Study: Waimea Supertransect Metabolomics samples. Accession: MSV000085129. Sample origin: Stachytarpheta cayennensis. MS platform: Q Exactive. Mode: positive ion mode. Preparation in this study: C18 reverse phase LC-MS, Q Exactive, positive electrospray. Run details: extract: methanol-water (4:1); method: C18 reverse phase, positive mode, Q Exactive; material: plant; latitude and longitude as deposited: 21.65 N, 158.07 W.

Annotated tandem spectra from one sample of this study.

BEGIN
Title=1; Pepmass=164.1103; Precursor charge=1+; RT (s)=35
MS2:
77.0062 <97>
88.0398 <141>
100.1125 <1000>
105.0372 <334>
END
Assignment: Ion C7H18NOS+, likely [M+H]+ of C7H17NOS; structure open. Likely class: Organonitrogen compounds. (p = 0.99).
Ranked candidates for C7H17NOS [M+H]+: 0.22 3-methylsulfinyl-N-propylpropan-1-amine, CCCNCCCS(C)=O; 0.07 3-methylsulfinyl-N-propan-2-ylpropan-1-amine, CC(C)NCCCS(C)=O; 0.71 other
Peak assignments: 105.0372 = C4H9OS+ (C3H9N lost); 100.1125 = C6H14N+ (CH4OS lost); 77.0062 = C2H5OS+ (C5H13N lost)

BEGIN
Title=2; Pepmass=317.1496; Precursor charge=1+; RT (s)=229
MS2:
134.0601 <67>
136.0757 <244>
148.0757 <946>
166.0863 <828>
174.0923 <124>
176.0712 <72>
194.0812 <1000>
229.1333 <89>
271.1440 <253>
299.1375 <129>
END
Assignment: The ion is C17H21N2O4+. (p = 0.99).
Peak assignments: 271.1440 = C16H19N2O2+ (CH2O2 lost); 229.1333 = C14H17N2O+ (C3H4O3 lost); 194.0812 = C10H12NO3+; 176.0712 = C10H10NO2+; 174.0923 = C11H12NO+; 166.0863 = C9H12NO2+; 148.0757 = C9H10NO+; 136.0757 = C8H10NO+; 134.0601 = C8H8NO+

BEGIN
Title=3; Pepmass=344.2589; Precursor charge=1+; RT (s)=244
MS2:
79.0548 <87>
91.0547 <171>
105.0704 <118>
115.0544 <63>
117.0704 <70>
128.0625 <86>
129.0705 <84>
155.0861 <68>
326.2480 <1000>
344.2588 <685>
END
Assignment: Ion C22H34NO2+, likely [M+H]+ of C22H33NO2; structure open. (p = 0.95).
Ranked candidates for C22H33NO2 [M+H]+: 0.19 CN(C)CCCCCC1=CC2CC(O)C(C(O)c3ccccc3)C2C1; 0.81 other
Peak assignments: 344.2588 = C22H34NO2+ (precursor); 326.2480 = C22H32NO+ (H2O lost); 155.0861 = C12H11+; 129.0705 = C10H9+; 117.0704 = C9H9+; 115.0544 = C9H7+; 105.0704 = C8H9+; 91.0547 = C7H7+; 79.0548 = C6H7+

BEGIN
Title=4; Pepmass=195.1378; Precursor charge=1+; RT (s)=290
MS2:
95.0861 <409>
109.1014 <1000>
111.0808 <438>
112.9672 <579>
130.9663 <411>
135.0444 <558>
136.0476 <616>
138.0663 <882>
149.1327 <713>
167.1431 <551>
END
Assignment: The ion is C12H19O2+. (p = 1.00).
Peak assignments: 167.1431 = C11H19O+ (CO lost); 149.1327 = C11H17+ (CH2O2 lost); 111.0808 = C7H11O+ (C5H8O lost); 109.1014 = C8H13+ (C4H6O2 lost); 95.0861 = C7H11+

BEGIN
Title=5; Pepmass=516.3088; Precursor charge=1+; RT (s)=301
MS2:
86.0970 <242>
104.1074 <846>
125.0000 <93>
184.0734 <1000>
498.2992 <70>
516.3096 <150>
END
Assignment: lysophosphatidylcholine; LPC 18:4; C26H46NO7P; [M+H]+.
Peak assignments: 516.3096 = C26H47NO7P+ (precursor); 498.2992 = C26H45NO6P+ (H2O lost); 184.0734 = C5H15NO4P+; 125.0000 = C2H6O4P+; 104.1074 = C5H14NO+; 86.0970 = C5H12N+

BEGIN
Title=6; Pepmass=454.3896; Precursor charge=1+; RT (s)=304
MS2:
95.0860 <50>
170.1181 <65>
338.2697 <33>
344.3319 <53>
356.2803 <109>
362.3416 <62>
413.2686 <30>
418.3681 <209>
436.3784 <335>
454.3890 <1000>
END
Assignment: The ion is C27H52NO4+. (p = 0.99).
Peak assignments: 454.3890 = C27H52NO4+ (precursor); 436.3784 = C27H50NO3+ (H2O lost); 418.3681 = C27H48NO2+ (2 H2O lost); 362.3416 = C24H44NO+ (C3H8O3 lost); 356.2803 = C20H38NO4+ (C7H14 lost); 344.3319 = C24H42N+; 338.2697 = C20H36NO3+; 170.1181 = C9H16NO2+; 95.0860 = C7H11+

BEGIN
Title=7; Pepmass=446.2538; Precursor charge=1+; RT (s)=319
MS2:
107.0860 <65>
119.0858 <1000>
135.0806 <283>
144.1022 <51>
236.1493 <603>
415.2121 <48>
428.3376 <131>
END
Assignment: The ion is C25H36NO6+. (p = 1.00).
Peak assignments: 415.2121 = C24H31O6+ (CH5N lost); 236.1493 = C10H22NO5+; 135.0806 = C9H11O+; 119.0858 = C9H11+; 107.0860 = C8H11+

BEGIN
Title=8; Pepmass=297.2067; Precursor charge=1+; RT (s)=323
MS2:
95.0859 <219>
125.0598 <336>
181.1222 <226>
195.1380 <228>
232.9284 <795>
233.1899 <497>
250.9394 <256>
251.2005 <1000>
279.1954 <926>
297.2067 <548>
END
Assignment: The ion is C17H29O4+. (p = 0.99).
Peak assignments: 297.2067 = C17H29O4+ (precursor); 279.1954 = C17H27O3+ (H2O lost); 251.2005 = C16H27O2+ (CH2O2 lost); 233.1899 = C16H25O+ (CH2O2 + H2O lost); 195.1380 = C12H19O2+; 181.1222 = C11H17O2+; 125.0598 = C7H9O2+; 95.0859 = C7H11+

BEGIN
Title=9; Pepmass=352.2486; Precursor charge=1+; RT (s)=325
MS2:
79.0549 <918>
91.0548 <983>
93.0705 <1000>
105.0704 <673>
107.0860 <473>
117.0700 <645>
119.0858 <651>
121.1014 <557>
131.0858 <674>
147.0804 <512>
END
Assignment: Ion C20H34NO4+, likely [M+NH4]+ of C20H30O4; structure open. (p = 0.97).
Peak assignments: 147.0804 = C10H11O+; 131.0858 = C10H11+; 121.1014 = C9H13+; 119.0858 = C9H11+; 117.0700 = C9H9+; 107.0860 = C8H11+; 105.0704 = C8H9+; 93.0705 = C7H9+; 91.0548 = C7H7+; 79.0549 = C6H7+

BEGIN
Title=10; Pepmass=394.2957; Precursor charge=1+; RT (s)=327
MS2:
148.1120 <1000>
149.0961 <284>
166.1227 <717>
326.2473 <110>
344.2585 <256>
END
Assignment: The ion is C23H40NO4+. (p = 0.98).
Peak assignments: 344.2585 = C22H34NO2+ (CH6O2 lost); 166.1227 = C10H16NO+; 149.0961 = C10H13O+; 148.1120 = C10H14N+

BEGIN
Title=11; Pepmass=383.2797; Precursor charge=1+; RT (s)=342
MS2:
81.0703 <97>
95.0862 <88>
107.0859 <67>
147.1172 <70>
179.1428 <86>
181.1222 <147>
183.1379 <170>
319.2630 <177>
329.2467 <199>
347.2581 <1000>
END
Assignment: The ion is C22H39O5+. (p = 1.00).
Peak assignments: 347.2581 = C22H35O3+ (2 H2O lost); 319.2630 = C21H35O2+ (CH2O2 + H2O lost); 183.1379 = C11H19O2+; 181.1222 = C11H17O2+; 179.1428 = C12H19O+; 147.1172 = C11H15+; 107.0859 = C8H11+; 95.0862 = C7H11+; 81.0703 = C6H9+

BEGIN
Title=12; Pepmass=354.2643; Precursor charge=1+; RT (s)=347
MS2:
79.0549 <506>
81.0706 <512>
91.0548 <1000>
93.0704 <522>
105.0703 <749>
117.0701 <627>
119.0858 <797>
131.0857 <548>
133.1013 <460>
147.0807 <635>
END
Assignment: The ion is C20H36NO4+. (p = 1.00).
Peak assignments: 147.0807 = C10H11O+; 133.1013 = C10H13+; 131.0857 = C10H11+; 119.0858 = C9H11+; 117.0701 = C9H9+; 105.0703 = C8H9+; 93.0704 = C7H9+; 91.0548 = C7H7+; 81.0706 = C6H9+; 79.0549 = C6H7+

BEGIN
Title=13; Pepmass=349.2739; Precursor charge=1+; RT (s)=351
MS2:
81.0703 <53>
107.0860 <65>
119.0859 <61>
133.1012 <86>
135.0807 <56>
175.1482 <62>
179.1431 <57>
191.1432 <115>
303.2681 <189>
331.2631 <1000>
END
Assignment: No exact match. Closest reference: Prostaglandin A1, CCCCCC(O)C=CC1C=CC(=O)C1CCCCCCC(=O)O ([M+H-H2O]+ 319.2268), shifted by +30.0470 (+C2H6). Ion formula C22H37O3+. The scaffold is a hypothesis.
Peak assignments: 331.2631 = C22H35O2+ (H2O lost); 303.2681 = C21H35O+ (CH2O2 lost); 191.1432 = C13H19O+; 175.1482 = C13H19+; 135.0807 = C9H11O+; 133.1012 = C10H13+; 119.0859 = C9H11+; 107.0860 = C8H11+; 81.0703 = C6H9+

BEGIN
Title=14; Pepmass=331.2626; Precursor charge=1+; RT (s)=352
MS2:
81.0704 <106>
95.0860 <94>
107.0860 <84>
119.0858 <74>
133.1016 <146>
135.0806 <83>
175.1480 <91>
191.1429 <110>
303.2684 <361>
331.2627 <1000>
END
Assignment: The ion is C22H35O2+. (p = 1.00).
Peak assignments: 331.2627 = C22H35O2+ (precursor); 303.2684 = C21H35O+ (CO lost); 191.1429 = C13H19O+; 175.1480 = C13H19+; 135.0806 = C9H11O+; 133.1016 = C10H13+; 119.0858 = C9H11+; 107.0860 = C8H11+; 95.0860 = C7H11+; 81.0704 = C6H9+

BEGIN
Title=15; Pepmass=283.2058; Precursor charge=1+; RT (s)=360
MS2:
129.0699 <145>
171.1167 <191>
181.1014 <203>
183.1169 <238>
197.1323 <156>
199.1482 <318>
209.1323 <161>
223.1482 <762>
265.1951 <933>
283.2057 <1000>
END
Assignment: The ion is C20H27O+. (p = 1.00).
Peak assignments: 283.2057 = C20H27O+ (precursor); 265.1951 = C20H25+ (H2O lost); 223.1482 = C17H19+ (C3H8O lost); 209.1323 = C16H17+ (C4H10O lost); 199.1482 = C15H19+ (C5H8O lost); 197.1323 = C15H17+ (C5H10O lost); 183.1169 = C14H15+; 181.1014 = C14H13+; 171.1167 = C13H15+; 129.0699 = C10H9+

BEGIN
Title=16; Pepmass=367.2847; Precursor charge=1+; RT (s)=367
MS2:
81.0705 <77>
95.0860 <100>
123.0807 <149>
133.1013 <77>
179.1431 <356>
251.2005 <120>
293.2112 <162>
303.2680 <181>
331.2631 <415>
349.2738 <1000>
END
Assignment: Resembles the [M+H]+ spectrum of FA 18:2;O (m/z 297.2424); the precursor differs by +C4H6O. So [M+H]+ of C22H38O4. The scaffold is a hypothesis.
Peak assignments: 349.2738 = C22H37O3+ (H2O lost); 331.2631 = C22H35O2+ (2 H2O lost); 303.2680 = C21H35O+ (CH2O2 + H2O lost); 293.2112 = C18H29O3+ (C4H10O lost); 251.2005 = C16H27O2+; 179.1431 = C12H19O+; 133.1013 = C10H13+; 95.0860 = C7H11+; 81.0705 = C6H9+

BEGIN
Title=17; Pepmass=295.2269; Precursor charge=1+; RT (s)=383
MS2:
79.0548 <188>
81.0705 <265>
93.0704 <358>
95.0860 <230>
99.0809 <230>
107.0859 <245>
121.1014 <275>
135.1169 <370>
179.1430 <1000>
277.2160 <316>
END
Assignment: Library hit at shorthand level: FA 18:3;O | C18H30O3 | [M+H]+. Compound class: fatty acid.
Peak assignments: 277.2160 = C18H29O2+ (H2O lost); 179.1430 = C12H19O+; 135.1169 = C10H15+; 121.1014 = C9H13+; 107.0859 = C8H11+; 99.0809 = C6H11O+; 95.0860 = C7H11+; 93.0704 = C7H9+; 81.0705 = C6H9+; 79.0548 = C6H7+

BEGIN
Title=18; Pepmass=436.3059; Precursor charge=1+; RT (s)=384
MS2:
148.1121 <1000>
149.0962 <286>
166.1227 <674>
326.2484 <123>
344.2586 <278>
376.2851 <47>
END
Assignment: The ion is C25H42NO5+. (p = 0.95).
Peak assignments: 376.2851 = C23H38NO3+ (C2H4O2 lost); 344.2586 = C22H34NO2+ (C3H8O3 lost); 326.2484 = C22H32NO+; 166.1227 = C10H16NO+; 149.0962 = C10H13O+; 148.1121 = C10H14N+

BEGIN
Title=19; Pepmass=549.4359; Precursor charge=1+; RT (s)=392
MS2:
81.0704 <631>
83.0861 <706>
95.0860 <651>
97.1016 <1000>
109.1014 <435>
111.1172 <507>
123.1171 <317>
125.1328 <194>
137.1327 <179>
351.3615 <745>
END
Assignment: Ion C30H61O8+, likely [M+H]+ of C30H60O8; structure open. Likely class: Fatty Acyls. (p = 0.96).
Ranked candidates for C30H60O8 [M+H]+: 0.17 CC(O)CCCCCCCCCCCCCCCCCCCC(O)CCOC1OC(CO)C(O)C(O)C1O (in silico); 0.83 other
Peak assignments: 137.1327 = C10H17+; 125.1328 = C9H17+; 123.1171 = C9H15+; 111.1172 = C8H15+; 109.1014 = C8H13+; 97.1016 = C7H13+; 95.0860 = C7H11+; 83.0861 = C6H11+; 81.0704 = C6H9+

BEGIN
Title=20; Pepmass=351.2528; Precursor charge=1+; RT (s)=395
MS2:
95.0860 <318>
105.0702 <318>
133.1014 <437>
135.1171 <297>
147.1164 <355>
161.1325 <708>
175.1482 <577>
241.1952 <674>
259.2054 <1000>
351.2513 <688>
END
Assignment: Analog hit: MG 18:2 | [M+H]+ | delta -4.0313 | -H4. So [M+H]+ of C21H34O4. The link is tentative.
Peak assignments: 351.2513 = C21H35O4+ (precursor); 241.1952 = C18H25+; 175.1482 = C13H19+; 161.1325 = C12H17+; 147.1164 = C11H15+; 135.1171 = C10H15+; 133.1014 = C10H13+; 105.0702 = C8H9+; 95.0860 = C7H11+

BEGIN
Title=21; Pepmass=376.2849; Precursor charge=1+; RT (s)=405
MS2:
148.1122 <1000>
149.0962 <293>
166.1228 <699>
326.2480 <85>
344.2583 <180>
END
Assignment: The ion is C23H38NO3+. (p = 0.99).
Peak assignments: 344.2583 = C22H34NO2+ (CH4O lost); 326.2480 = C22H32NO+ (CH6O2 lost); 166.1228 = C10H16NO+; 149.0962 = C10H13O+; 148.1122 = C10H14N+

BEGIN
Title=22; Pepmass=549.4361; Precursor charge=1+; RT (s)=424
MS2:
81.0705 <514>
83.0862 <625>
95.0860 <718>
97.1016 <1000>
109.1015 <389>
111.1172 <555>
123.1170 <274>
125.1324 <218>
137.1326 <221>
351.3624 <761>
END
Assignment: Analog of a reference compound (CC(O)CCCCCCCCCCCCCCCCCCCCCC(O)CCOC1OC(CO)C(O)C(O)C1O); mass difference -28.0313, -C2H4. Likely C30H60O8, observed as [M+H]+. The formula is firmer than the structure.
Peak assignments: 351.3624 = C24H47O+; 137.1326 = C10H17+; 125.1324 = C9H17+; 123.1170 = C9H15+; 111.1172 = C8H15+; 109.1015 = C8H13+; 97.1016 = C7H13+; 95.0860 = C7H11+; 83.0862 = C6H11+; 81.0705 = C6H9+

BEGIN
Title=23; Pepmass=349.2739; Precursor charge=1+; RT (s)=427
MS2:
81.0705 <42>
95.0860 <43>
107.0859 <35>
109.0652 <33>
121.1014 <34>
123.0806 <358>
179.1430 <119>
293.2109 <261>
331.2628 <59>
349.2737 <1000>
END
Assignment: The ion is C22H37O3+. (p = 0.99).
Ranked candidates for C22H36O3 [M+H]+: 0.17 CCCC=Cc1oc(CCCCCCCCCCC(=O)O)c(C)c1C; 0.83 other
Peak assignments: 349.2737 = C22H37O3+ (precursor); 331.2628 = C22H35O2+ (H2O lost); 293.2109 = C18H29O3+ (C4H8 lost); 179.1430 = C12H19O+; 123.0806 = C8H11O+; 121.1014 = C9H13+; 109.0652 = C7H9O+; 107.0859 = C8H11+; 95.0860 = C7H11+; 81.0705 = C6H9+

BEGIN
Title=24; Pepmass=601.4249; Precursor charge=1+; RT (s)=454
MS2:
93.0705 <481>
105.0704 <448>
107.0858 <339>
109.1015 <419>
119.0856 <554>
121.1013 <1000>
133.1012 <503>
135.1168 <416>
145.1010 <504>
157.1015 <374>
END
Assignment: The ion is C40H57O4+. Likely class: Prenol lipids. (p = 1.00).
Peak assignments: 157.1015 = C12H13+; 145.1010 = C11H13+; 135.1168 = C10H15+; 133.1012 = C10H13+; 121.1013 = C9H13+; 119.0856 = C9H11+; 109.1015 = C8H13+; 107.0858 = C8H11+; 105.0704 = C8H9+; 93.0705 = C7H9+

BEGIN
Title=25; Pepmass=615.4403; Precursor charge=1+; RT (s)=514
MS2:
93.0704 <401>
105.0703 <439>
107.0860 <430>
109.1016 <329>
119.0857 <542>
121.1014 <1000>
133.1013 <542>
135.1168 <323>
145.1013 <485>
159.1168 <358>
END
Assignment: The ion is C41H59O4+. Likely class: Prenol lipids. (p = 0.93).
Peak assignments: 159.1168 = C12H15+; 145.1013 = C11H13+; 135.1168 = C10H15+; 133.1013 = C10H13+; 121.1014 = C9H13+; 119.0857 = C9H11+; 109.1016 = C8H13+; 107.0860 = C8H11+; 105.0703 = C8H9+; 93.0704 = C7H9+

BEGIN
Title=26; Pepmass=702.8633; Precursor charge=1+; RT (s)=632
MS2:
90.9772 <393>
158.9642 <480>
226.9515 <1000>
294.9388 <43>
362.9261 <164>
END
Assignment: No annotation.

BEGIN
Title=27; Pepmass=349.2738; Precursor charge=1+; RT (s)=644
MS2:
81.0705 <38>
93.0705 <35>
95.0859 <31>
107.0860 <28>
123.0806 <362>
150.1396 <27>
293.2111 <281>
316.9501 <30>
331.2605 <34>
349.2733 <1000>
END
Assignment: The ion is best explained as C22H37O3+.
Peak assignments: 349.2733 = C22H37O3+ (precursor); 293.2111 = C18H29O3+ (C4H8 lost); 123.0806 = C8H11O+; 107.0860 = C8H11+; 95.0859 = C7H11+; 93.0705 = C7H9+; 81.0705 = C6H9+
